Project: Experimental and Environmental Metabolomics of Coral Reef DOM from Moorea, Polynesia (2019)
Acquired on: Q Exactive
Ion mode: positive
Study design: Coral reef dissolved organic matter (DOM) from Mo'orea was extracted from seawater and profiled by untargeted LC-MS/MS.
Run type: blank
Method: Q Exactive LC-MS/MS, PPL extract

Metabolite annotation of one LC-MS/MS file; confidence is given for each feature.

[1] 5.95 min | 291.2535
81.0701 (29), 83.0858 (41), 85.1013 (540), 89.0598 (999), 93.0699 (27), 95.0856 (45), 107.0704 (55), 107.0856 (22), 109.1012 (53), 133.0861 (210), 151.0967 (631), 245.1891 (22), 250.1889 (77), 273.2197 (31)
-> Likely formula C16H34O4 ([M+H]+, ion C16H35O4+). Class: Organooxygen compounds. Estimated probability 0.98.
Ranked candidates for C16H34O4 [M+H]+: 30% 2-[2-(2-decoxyethoxy)ethoxy]ethanol, CCCCCCCCCCOCCOCCOCCO; 16% 2-[2-[2-(8-methylnonoxy)ethoxy]ethoxy]ethanol, CC(C)CCCCCCCOCCOCCOCCO; 6% 2-[2-[2-(7-methylnonoxy)ethoxy]ethoxy]ethanol, CCC(C)CCCCCCOCCOCCOCCO; 6% 2-[2-[2-(3-methylnonoxy)ethoxy]ethoxy]ethanol, CCCCCCC(C)CCOCCOCCOCCO; 42% not listed
Annotated peaks: 151.0967 C6H15O4+ loss of C10H20; 109.1012 C8H13+ loss of C8H22O4; 107.0704 C4H11O3+ loss of C12H24O; 95.0856 C7H11+ loss of C9H24O4; 85.1013 C6H13+; 83.0858 C6H11+

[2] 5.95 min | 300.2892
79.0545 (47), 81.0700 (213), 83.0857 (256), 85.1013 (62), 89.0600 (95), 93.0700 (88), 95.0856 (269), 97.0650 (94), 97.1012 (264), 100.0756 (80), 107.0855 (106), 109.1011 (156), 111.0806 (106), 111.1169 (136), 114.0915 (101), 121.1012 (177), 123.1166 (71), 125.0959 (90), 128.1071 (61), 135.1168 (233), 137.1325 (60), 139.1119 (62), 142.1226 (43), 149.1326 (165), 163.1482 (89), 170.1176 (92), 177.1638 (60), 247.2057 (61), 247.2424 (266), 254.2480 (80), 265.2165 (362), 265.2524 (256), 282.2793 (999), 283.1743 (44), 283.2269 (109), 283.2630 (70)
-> Ion formula C18H38NO2+; adduct and structure open. Estimated probability 0.98.
Ranked candidates for C18H37NO2 [M+H]+: 6% 12-hydroxyoctadecanamide, CCCCCCC(O)CCCCCCCCCCC(N)=O; 5% 10-hydroxyoctadecanamide, CCCCCCCCC(O)CCCCCCCCC(N)=O; 3% 16-hydroxy-N,N-dimethylhexadecanamide, CN(C)C(=O)CCCCCCCCCCCCCCCO; 86% not listed
Annotated peaks: 283.2630 C18H35O2+ loss of NH3; 282.2793 C18H36NO+ loss of H2O; 265.2524 C18H33O+ loss of H2O + NH3; 254.2480 C16H32NO+ loss of C2H6O; 247.2424 C18H31+ loss of 2 H2O + NH3; 163.1482 C12H19+ loss of C6H19NO2; 149.1326 C11H17+ loss of C7H21NO2; 142.1226 C8H16NO+ loss of C10H22O; 139.1119 C9H15O+ loss of C9H23NO; 137.1325 C10H17+ loss of C8H21NO2; 135.1168 C10H15+ loss of C8H23NO2; 128.1071 C7H14NO+ loss of C11H24O; 125.0959 C8H13O+ loss of C10H25NO; 123.1166 C9H15+ loss of C9H23NO2; 121.1012 C9H13+ loss of C9H25NO2; 114.0915 C6H12NO+ loss of C12H26O; 111.1169 C8H15+ loss of C10H23NO2; 111.0806 C7H11O+ loss of C11H27NO; 109.1011 C8H13+ loss of C10H25NO2; 107.0855 C8H11+ loss of C10H27NO2; 100.0756 C5H10NO+; 97.1012 C7H13+; 97.0650 C6H9O+; 95.0856 C7H11+; 93.0700 C7H9+; 85.1013 C6H13+; 83.0857 C6H11+; 81.0700 C6H9+; 79.0545 C6H7+

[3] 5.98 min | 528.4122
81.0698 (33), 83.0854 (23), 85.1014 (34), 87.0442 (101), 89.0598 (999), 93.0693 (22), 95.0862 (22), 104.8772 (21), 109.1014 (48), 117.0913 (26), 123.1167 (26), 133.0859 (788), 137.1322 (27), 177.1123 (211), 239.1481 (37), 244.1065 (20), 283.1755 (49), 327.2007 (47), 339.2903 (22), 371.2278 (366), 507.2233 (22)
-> Likely formula C26H54O9 ([M+NH4]+, ion C26H58NO9+). Class: Organooxygen compounds. Estimated probability 0.97.
Ranked candidates for C26H54O9 [M+NH4]+: 12% CCCCCCCCCCOCCOCCOCCOCCOCCOCCOCCOCCO; 7% CCCCCCC(CCC)OCCOCCOCCOCCOCCOCCOCCOCCO; 4% CCCCCCCCC(C)OCCOCCOCCOCCOCCOCCOCCOCCO (in silico); 77% not listed
Annotated peaks: 371.2278 C16H35O9+ loss of C10H23N; 327.2007 C14H31O8+; 283.1755 C12H27O7+; 177.1123 C8H17O4+; 109.1014 C8H13+; 89.0598 C4H9O2+; 87.0442 C4H7O2+
